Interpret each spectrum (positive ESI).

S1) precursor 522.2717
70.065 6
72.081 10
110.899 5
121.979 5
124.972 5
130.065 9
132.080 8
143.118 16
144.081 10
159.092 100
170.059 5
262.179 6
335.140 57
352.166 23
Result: C28H36N5O5+; most likely C28H35N5O5 as [M+H]+. No structure assigned. Likely class: Polypeptides. (p = 0.97). RT = 5.4 min.
Peaks: 70.065: C4H8N+; 72.081: C4H10N+; 130.065: C9H8N+; 132.080: C9H10N+; 143.118: C7H15N2O+; 144.081: C10H10N+; 159.092: C10H11N2+; 262.179: C16H24NO2+; 335.140: C20H19N2O3+; 352.166: C20H22N3O3+
Structure candidates for C28H35N5O5 [M+H]+, most likely first: 0.15 CC(C)CC(N)C(=O)NCC(=O)NC(Cc1c[nH]c2ccccc12)C(=O)NC(Cc1ccccc1)C(=O)O (in silico); 0.85 something else

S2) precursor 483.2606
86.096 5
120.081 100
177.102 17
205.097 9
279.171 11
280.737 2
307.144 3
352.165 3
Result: C26H35N4O5+; most likely C26H34N4O5 as [M+H]+. No structure assigned. Likely class: Polypeptides. (p = 1.00). RT = 5.5 min.
Peaks: 86.096: C5H12N+; 120.081: C8H10N+; 177.102: C10H13N2O+; 205.097: C11H13N2O2+

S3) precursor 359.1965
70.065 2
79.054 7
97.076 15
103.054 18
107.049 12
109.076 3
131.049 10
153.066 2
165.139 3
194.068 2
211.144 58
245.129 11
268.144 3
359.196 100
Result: Ion formula C20H27N2O4+; adduct and structure open. (p = 0.99). RT = 5.5 min.
Peaks: 79.054: C6H7+; 97.076: C5H9N2+; 103.054: C8H7+; 107.049: C7H7O+; 109.076: C6H9N2+; 131.049: C9H7O+; 153.066: C7H9N2O2+; 165.139: C10H17N2+; 211.144: C11H19N2O2+; 245.129: C14H17N2O2+; 359.196: precursor

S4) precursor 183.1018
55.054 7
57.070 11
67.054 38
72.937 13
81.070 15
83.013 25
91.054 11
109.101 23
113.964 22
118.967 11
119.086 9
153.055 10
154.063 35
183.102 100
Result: C10H15O3+; most likely C10H14O3 as [M+H]+. No structure assigned. (p = 0.93). RT = 5.7 min.
Peaks: 55.054: C4H7+; 57.070: C4H9+; 67.054: C5H7+; 81.070: C6H9+; 83.013: C4H3O2+; 91.054: C7H7+ loss of C3H8O3; 109.101: C8H13+ loss of C2H2O3; 119.086: C9H11+ loss of CH2O2 + H2O; 153.055: C8H9O3+ loss of C2H6; 154.063: C8H10O3+•; 183.102: precursor

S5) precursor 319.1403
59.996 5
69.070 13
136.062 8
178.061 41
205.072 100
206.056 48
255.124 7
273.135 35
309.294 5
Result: C15H19N4O4+; most likely C15H18N4O4 as [M+H]+. No structure assigned. Likely class: Carboxylic acids and derivatives. (p = 0.95). RT = 5.8 min.
Peaks: 69.070: C5H9+; 178.061: C8H8N3O2+; 205.072: C9H9N4O2+; 206.056: C9H8N3O3+; 255.124: C14H15N4O+ loss of CH2O2 + H2O

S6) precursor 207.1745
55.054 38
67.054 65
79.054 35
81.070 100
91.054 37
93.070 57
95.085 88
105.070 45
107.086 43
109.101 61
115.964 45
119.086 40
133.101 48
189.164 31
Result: Ion formula C14H23O+; adduct and structure open. (p = 1.00). RT = 5.9 min.
Peaks: 55.054: C4H7+; 67.054: C5H7+; 79.054: C6H7+; 81.070: C6H9+; 91.054: C7H7+; 93.070: C7H9+; 95.085: C7H11+; 105.070: C8H9+; 107.086: C8H11+; 109.101: C8H13+ loss of C6H10O; 119.086: C9H11+ loss of C5H12O; 133.101: C10H13+ loss of C4H10O; 189.164: C14H21+ loss of H2O

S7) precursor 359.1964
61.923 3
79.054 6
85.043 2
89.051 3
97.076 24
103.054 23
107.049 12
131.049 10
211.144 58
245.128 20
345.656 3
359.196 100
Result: Ion formula C20H27N2O4+; adduct and structure open. (p = 0.99). RT = 5.9 min.
Peaks: 79.054: C6H7+; 97.076: C5H9N2+; 103.054: C8H7+; 107.049: C7H7O+; 131.049: C9H7O+; 211.144: C11H19N2O2+; 245.128: C14H17N2O2+; 359.196: precursor

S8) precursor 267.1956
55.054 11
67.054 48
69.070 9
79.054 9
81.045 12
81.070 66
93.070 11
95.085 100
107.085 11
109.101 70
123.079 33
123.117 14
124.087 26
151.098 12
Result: Ion formula C16H27O3+; adduct and structure open. (p = 0.99). RT = 6.1 min.
Peaks: 55.054: C4H7+; 67.054: C5H7+; 69.070: C5H9+; 79.054: C6H7+; 81.070: C6H9+; 93.070: C7H9+; 95.085: C7H11+; 107.085: C8H11+; 109.101: C8H13+; 123.117: C9H15+

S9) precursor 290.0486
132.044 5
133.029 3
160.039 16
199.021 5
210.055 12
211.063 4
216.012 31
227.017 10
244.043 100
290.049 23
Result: C14H12NO4S+; most likely C14H11NO4S as [M+H]+. No structure assigned. (p = 0.86). RT = 7.0 min.
Peaks: 132.044: C8H6NO+; 160.039: C9H6NO2+; 199.021: C12H7OS+ loss of C2H5NO3; 210.055: C13H8NO2+ loss of CH4O2S; 216.012: C11H6NO2S+ loss of C3H6O2; 227.017: C13H7O2S+ loss of CH5NO2; 244.043: C13H10NO2S+ loss of CH2O2; 290.049: precursor

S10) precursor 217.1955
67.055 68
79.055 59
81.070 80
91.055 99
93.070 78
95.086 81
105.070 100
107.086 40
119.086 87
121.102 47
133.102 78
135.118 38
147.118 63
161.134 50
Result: Ion formula C16H25+; adduct and structure open. (p = 0.99). RT = 7.3 min.
Peaks: 67.055: C5H7+; 79.055: C6H7+; 81.070: C6H9+; 91.055: C7H7+; 93.070: C7H9+; 95.086: C7H11+; 105.070: C8H9+; 107.086: C8H11+; 119.086: C9H11+ loss of C7H14; 121.102: C9H13+ loss of C7H12

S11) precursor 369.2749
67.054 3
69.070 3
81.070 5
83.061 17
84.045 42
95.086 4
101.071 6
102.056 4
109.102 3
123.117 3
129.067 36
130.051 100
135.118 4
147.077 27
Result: [M+H]+ of FA 15:1 amide of glutamine, C20H36N2O4; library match, given at the level the spectrum supports. Belongs to N-acyl amide. RT = 7.4 min.
Peaks: 67.054: C5H7+; 69.070: C5H9+; 81.070: C6H9+; 83.061: C4H7N2+; 84.045: C4H6NO+; 95.086: C7H11+; 101.071: C4H9N2O+; 102.056: C4H8NO2+; 109.102: C8H13+; 123.117: C9H15+; 129.067: C5H9N2O2+; 130.051: C5H8NO3+

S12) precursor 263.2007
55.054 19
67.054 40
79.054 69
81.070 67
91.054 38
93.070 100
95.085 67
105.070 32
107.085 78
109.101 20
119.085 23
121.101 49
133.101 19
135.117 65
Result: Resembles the [M+H-H2O]+ spectrum of FA 18:3;O (m/z 277.2162); the precursor differs by -CH2. (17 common, 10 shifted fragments) That gives C17H27O2+. RT = 7.6 min.
Peaks: 55.054: C4H7+; 67.054: C5H7+; 79.054: C6H7+; 81.070: C6H9+; 91.054: C7H7+; 93.070: C7H9+; 95.085: C7H11+; 105.070: C8H9+; 107.085: C8H11+; 109.101: C8H13+; 119.085: C9H11+; 121.101: C9H13+; 133.101: C10H13+; 135.117: C10H15+

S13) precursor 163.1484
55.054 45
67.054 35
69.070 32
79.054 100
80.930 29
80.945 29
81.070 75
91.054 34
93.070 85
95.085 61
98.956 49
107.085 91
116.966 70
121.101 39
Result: Ion formula C12H19+; adduct and structure open. (p = 0.99). RT = 7.7 min.
Peaks: 55.054: C4H7+; 67.054: C5H7+ loss of C7H12; 69.070: C5H9+ loss of C7H10; 79.054: C6H7+ loss of C6H12; 81.070: C6H9+ loss of C6H10; 91.054: C7H7+ loss of C5H12; 93.070: C7H9+ loss of C5H10; 95.085: C7H11+ loss of C5H8; 107.085: C8H11+ loss of C4H8; 121.101: C9H13+ loss of C3H6

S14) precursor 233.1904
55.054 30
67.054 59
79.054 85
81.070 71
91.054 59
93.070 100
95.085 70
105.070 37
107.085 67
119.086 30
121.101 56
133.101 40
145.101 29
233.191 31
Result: Ion formula C16H25O+; adduct and structure open. (p = 1.00). RT = 7.7 min.
Peaks: 55.054: C4H7+; 67.054: C5H7+; 79.054: C6H7+; 81.070: C6H9+; 91.054: C7H7+; 93.070: C7H9+; 95.085: C7H11+; 105.070: C8H9+; 107.085: C8H11+; 119.086: C9H11+; 121.101: C9H13+; 133.101: C10H13+; 145.101: C11H13+ loss of C5H12O; 233.191: precursor

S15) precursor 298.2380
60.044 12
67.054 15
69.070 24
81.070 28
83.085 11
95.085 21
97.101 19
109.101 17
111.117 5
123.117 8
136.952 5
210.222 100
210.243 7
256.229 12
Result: C17H32NO3+; most likely C17H31NO3 as [M+H]+. No structure assigned. Likely class: Carboxylic acids and derivatives. (p = 0.96). RT = 7.8 min.
Peaks: 60.044: C2H6NO+; 67.054: C5H7+; 69.070: C5H9+; 81.070: C6H9+; 83.085: C6H11+; 95.085: C7H11+; 97.101: C7H13+; 109.101: C8H13+; 111.117: C8H15+; 123.117: C9H15+; 210.222: C14H28N+ loss of C3H4O3

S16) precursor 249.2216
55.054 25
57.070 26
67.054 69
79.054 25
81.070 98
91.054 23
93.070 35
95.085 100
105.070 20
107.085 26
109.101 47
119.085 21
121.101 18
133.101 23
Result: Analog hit: FA 18:2 | [M+H-H2O]+ | delta -14.0157 | -CH2. (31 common, 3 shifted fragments) Ion formula C17H29O+. RT = 8.1 min.
Peaks: 55.054: C4H7+; 57.070: C4H9+; 67.054: C5H7+; 79.054: C6H7+; 81.070: C6H9+; 91.054: C7H7+; 93.070: C7H9+; 95.085: C7H11+; 105.070: C8H9+; 107.085: C8H11+; 109.101: C8H13+; 119.085: C9H11+; 121.101: C9H13+; 133.101: C10H13+

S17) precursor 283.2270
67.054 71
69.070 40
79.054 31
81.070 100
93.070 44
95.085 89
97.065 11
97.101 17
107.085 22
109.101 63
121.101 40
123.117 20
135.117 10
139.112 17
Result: Level 3: related to FA 18:2;O, with -CH2 (-14.0157 Da). (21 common, 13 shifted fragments) Formula C17H30O3, [M+H]+. Most simply one CH2 fewer (demethylated form or lower homolog), position undetermined. Treat the relationship as a lead only. RT = 8.3 min.
Peaks: 67.054: C5H7+; 69.070: C5H9+; 79.054: C6H7+; 81.070: C6H9+; 93.070: C7H9+; 95.085: C7H11+; 97.065: C6H9O+; 97.101: C7H13+; 107.085: C8H11+; 109.101: C8H13+; 121.101: C9H13+; 123.117: C9H15+; 135.117: C10H15+; 139.112: C9H15O+

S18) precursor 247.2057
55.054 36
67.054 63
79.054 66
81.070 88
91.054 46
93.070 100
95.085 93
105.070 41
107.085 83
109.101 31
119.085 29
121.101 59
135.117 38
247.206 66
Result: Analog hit: FA 18:4 | [M+H]+ | delta -30.0106 | -CH2O. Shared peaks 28, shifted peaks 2. Ion C17H27O+, neutral C17H26O. RT = 8.3 min.
Peaks: 55.054: C4H7+; 67.054: C5H7+; 79.054: C6H7+; 81.070: C6H9+; 91.054: C7H7+; 93.070: C7H9+; 95.085: C7H11+; 105.070: C8H9+; 107.085: C8H11+; 109.101: C8H13+; 119.085: C9H11+; 121.101: C9H13+; 135.117: C10H15+; 247.206: precursor

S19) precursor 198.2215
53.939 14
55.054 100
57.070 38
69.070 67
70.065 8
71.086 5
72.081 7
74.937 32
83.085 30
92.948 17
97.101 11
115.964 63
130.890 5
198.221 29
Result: Ion formula C13H28N+; adduct and structure open. (p = 0.99). RT = 8.3 min.
Peaks: 55.054: C4H7+; 57.070: C4H9+; 69.070: C5H9+; 70.065: C4H8N+; 71.086: C5H11+; 72.081: C4H10N+; 83.085: C6H11+; 97.101: C7H13+; 198.221: precursor

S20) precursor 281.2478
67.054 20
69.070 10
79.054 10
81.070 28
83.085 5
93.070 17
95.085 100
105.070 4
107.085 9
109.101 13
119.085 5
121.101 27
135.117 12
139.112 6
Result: Ion formula C18H33O2+; adduct and structure open. Likely class: Fatty Acyls. (p = 1.00). RT = 8.5 min.
Peaks: 67.054: C5H7+; 69.070: C5H9+; 79.054: C6H7+; 81.070: C6H9+; 83.085: C6H11+; 93.070: C7H9+; 95.085: C7H11+; 105.070: C8H9+; 107.085: C8H11+; 109.101: C8H13+; 119.085: C9H11+; 121.101: C9H13+; 135.117: C10H15+; 139.112: C9H15O+

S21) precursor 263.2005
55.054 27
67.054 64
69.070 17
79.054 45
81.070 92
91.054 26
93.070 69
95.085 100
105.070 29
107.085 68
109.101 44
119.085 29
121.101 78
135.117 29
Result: Ion formula C17H27O2+; adduct and structure open. Likely class: Fatty Acyls. (p = 1.00). RT = 8.5 min.
Peaks: 55.054: C4H7+; 67.054: C5H7+; 69.070: C5H9+; 79.054: C6H7+; 81.070: C6H9+; 91.054: C7H7+; 93.070: C7H9+; 95.085: C7H11+; 105.070: C8H9+; 107.085: C8H11+; 109.101: C8H13+; 119.085: C9H11+; 121.101: C9H13+; 135.117: C10H15+

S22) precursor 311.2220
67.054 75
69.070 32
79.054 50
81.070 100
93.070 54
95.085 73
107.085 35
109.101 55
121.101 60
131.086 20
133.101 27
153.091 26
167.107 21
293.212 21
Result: Ion formula C18H31O4+; adduct and structure open. (p = 1.00). RT = 8.7 min.
Peaks: 67.054: C5H7+; 69.070: C5H9+; 79.054: C6H7+; 81.070: C6H9+; 93.070: C7H9+; 95.085: C7H11+; 107.085: C8H11+; 109.101: C8H13+; 121.101: C9H13+; 131.086: C10H11+; 133.101: C10H13+; 153.091: C9H13O2+; 167.107: C10H15O2+

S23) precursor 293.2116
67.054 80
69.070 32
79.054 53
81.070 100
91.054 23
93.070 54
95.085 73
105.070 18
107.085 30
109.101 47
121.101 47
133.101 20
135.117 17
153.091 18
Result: Ion formula C18H29O3+; adduct and structure open. Likely class: Fatty Acyls. (p = 1.00) Possibly an in-source product of S22. RT = 8.7 min.
Peaks: 67.054: C5H7+; 69.070: C5H9+; 79.054: C6H7+; 81.070: C6H9+; 91.054: C7H7+; 93.070: C7H9+; 95.085: C7H11+; 105.070: C8H9+; 107.085: C8H11+; 109.101: C8H13+; 121.101: C9H13+; 133.101: C10H13+; 135.117: C10H15+; 153.091: C9H13O2+

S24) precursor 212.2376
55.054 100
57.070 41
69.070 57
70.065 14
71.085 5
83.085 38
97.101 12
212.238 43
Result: Ion formula C14H30N+; adduct and structure open. (p = 1.00). RT = 8.7 min.
Peaks: 55.054: C4H7+; 57.070: C4H9+; 69.070: C5H9+; 70.065: C4H8N+; 71.085: C5H11+; 83.085: C6H11+; 97.101: C7H13+; 212.238: precursor

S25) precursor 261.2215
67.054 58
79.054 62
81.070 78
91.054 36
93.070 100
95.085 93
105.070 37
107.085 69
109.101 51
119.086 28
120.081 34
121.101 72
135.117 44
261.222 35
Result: Formula only (level 4): ion C18H29O+; adduct uncertain. RT = 8.7 min.
Peaks: 67.054: C5H7+; 79.054: C6H7+; 81.070: C6H9+; 91.054: C7H7+; 93.070: C7H9+; 95.085: C7H11+; 105.070: C8H9+; 107.085: C8H11+; 109.101: C8H13+; 119.086: C9H11+; 121.101: C9H13+; 135.117: C10H15+; 261.222: precursor

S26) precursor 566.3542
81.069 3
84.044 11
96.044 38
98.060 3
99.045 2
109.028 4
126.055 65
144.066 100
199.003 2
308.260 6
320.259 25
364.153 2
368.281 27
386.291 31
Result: C27H52NO11+; most likely C27H51NO11 as [M+H]+. No structure assigned. Likely class: Organooxygen compounds. (p = 0.98). RT = 8.8 min.
Peaks: 84.044: C4H6NO+; 96.044: C5H6NO+; 109.028: C6H5O2+; 126.055: C6H8NO2+; 144.066: C6H10NO3+; 386.291: C21H40NO5+

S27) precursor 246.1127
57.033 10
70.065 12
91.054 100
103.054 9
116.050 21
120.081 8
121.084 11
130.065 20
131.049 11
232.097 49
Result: Ion formula C14H16NO3+; adduct and structure open. (p = 0.98). RT = 8.8 min.
Peaks: 57.033: C3H5O+; 70.065: C4H8N+; 91.054: C7H7+; 103.054: C8H7+; 116.050: C8H6N+; 120.081: C8H10N+; 130.065: C9H8N+; 131.049: C9H7O+; 232.097: C13H14NO3+ loss of CH2

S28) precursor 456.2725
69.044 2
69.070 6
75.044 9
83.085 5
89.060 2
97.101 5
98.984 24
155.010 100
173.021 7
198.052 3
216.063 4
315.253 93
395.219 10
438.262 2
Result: Ion formula C20H43NO8P+; adduct and structure open. Likely class: Glycerophospholipids. (p = 1.00). RT = 9.2 min.
Peaks: 69.070: C5H9+; 75.044: C3H7O2+; 83.085: C6H11+; 97.101: C7H13+; 98.984: H4O4P+; 155.010: C3H8O5P+; 173.021: C3H10O6P+; 315.253: C18H35O4+; 395.219: C18H36O7P+ loss of C2H7NO

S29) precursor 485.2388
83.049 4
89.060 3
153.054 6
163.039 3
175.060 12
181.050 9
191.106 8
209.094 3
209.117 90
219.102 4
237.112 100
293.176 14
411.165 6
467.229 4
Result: Tentative composition C24H37O10+. (p = 0.57). RT = 9.3 min.
Peaks: 83.049: C5H7O+; 153.054: C8H9O3+; 175.060: C7H11O5+; 181.050: C9H9O4+; 191.106: C12H15O2+; 209.117: C12H17O3+; 219.102: C13H15O3+; 237.112: C13H17O4+; 293.176: C17H25O4+; 411.165: C20H27O9+ loss of C4H10O

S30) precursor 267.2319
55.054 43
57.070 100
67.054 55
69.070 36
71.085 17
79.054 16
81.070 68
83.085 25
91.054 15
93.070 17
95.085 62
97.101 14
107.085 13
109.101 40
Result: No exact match. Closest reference: FA 18:2 ([M+H]+ 281.2475), shifted by -14.0157 (-CH2). (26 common, 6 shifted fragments) So [M+H]+ of C17H30O2. Suggests one CH2 fewer (demethylated form or lower homolog). The formula is firmer than the structure. RT = 9.3 min.
Peaks: 55.054: C4H7+; 57.070: C4H9+; 67.054: C5H7+; 69.070: C5H9+; 71.085: C5H11+; 79.054: C6H7+; 81.070: C6H9+; 83.085: C6H11+; 91.054: C7H7+; 93.070: C7H9+; 95.085: C7H11+; 97.101: C7H13+; 107.085: C8H11+; 109.101: C8H13+

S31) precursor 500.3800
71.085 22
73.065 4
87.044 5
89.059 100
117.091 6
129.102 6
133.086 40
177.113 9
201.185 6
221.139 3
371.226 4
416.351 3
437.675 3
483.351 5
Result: C24H54NO9+; most likely C24H50O9 as [M+NH4]+. No structure assigned. Likely class: Organooxygen compounds. (p = 0.98). RT = 9.4 min.
Peaks: 71.085: C5H11+; 87.044: C4H7O2+; 89.059: C4H9O2+; 117.091: C6H13O2+; 133.086: C6H13O3+; 177.113: C8H17O4+; 201.185: C12H25O2+; 371.226: C16H35O9+; 483.351: C24H51O9+ loss of NH3
Structure candidates for C24H50O9 [M+NH4]+, most likely first: 0.30 CCCCCCCCOCCOCCOCCOCCOCCOCCOCCOCCO; 0.03 CCCCC(CC)COCCOCCOCCOCCOCCOCCOCCOCCO; 0.67 something else

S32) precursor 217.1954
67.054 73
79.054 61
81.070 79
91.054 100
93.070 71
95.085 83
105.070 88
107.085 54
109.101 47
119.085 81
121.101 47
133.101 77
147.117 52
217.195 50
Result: Ion formula C16H25+; adduct and structure open. (p = 0.99). RT = 9.4 min.
Peaks: 67.054: C5H7+; 79.054: C6H7+; 81.070: C6H9+; 91.054: C7H7+; 93.070: C7H9+; 95.085: C7H11+; 105.070: C8H9+; 107.085: C8H11+; 109.101: C8H13+; 119.085: C9H11+ loss of C7H14; 121.101: C9H13+ loss of C7H12; 133.101: C10H13+ loss of C6H12; 147.117: C11H15+ loss of C5H10; 217.195: precursor

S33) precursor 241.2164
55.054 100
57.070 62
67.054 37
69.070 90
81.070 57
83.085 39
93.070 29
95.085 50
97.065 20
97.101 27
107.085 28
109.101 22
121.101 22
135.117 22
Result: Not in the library, but it fragments like FA 14:1 offset by +14.0157 = +CH2. 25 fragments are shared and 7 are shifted. So [M+H]+ of C15H28O2. Suggests one more CH2 (methylated form or homolog). RT = 9.4 min.
Peaks: 55.054: C4H7+; 57.070: C4H9+; 67.054: C5H7+; 69.070: C5H9+; 81.070: C6H9+; 83.085: C6H11+; 93.070: C7H9+; 95.085: C7H11+; 97.065: C6H9O+; 97.101: C7H13+; 107.085: C8H11+; 109.101: C8H13+; 121.101: C9H13+

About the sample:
Organism: Amycolatopsis japonicum
MS platform: Orbitrap ID-X
Preparation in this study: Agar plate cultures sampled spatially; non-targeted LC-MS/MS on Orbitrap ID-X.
Genotype: EDDS gene deletion mutant
Setting: agar plate
Study: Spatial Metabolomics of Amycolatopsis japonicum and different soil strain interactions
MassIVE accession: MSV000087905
